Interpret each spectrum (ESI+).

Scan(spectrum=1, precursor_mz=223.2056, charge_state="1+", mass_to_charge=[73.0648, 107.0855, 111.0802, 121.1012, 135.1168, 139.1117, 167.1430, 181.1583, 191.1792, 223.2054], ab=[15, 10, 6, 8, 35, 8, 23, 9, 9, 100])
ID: The ion is C15H27O+. (p = 1.00). Eluted at 13.5 min.

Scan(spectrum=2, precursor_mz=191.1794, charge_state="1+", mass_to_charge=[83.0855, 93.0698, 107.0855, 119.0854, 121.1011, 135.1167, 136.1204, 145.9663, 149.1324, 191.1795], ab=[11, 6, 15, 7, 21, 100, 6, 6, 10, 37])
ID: The ion is C14H23+. (p = 1.00). Eluted at 13.5 min.

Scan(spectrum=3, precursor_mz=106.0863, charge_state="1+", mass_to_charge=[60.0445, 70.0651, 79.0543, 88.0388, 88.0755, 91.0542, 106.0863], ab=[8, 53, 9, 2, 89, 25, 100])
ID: The ion is C4H12NO2+. Likely class: Organonitrogen compounds. Possibly formed in the source. (p = 1.00). Eluted at 13.5 min.

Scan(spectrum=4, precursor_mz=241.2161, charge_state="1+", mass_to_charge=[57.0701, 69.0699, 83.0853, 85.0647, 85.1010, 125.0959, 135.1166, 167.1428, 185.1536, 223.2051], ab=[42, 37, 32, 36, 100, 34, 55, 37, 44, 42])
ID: Ion C15H29O2+, likely [M+H]+ of C15H28O2; structure open. (p = 0.91). Eluted at 13.5 min.

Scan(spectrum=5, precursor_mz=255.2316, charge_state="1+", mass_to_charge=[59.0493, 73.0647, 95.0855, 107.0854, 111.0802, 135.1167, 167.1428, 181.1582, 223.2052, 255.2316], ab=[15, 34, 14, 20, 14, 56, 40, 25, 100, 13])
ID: The ion is C16H31O2+. (p = 1.00). Eluted at 13.5 min.

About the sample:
Organism: Mus musculus
Mass spectrometer: Q Exactive HF
Study design: Metabolomic profiling of mouse pancreatic islets exposed to inorganic arsenic and its metabolites to find metabolic pathways linked to impaired insulin secretion and diabetes.
Material: pancreatic islets
Dataset: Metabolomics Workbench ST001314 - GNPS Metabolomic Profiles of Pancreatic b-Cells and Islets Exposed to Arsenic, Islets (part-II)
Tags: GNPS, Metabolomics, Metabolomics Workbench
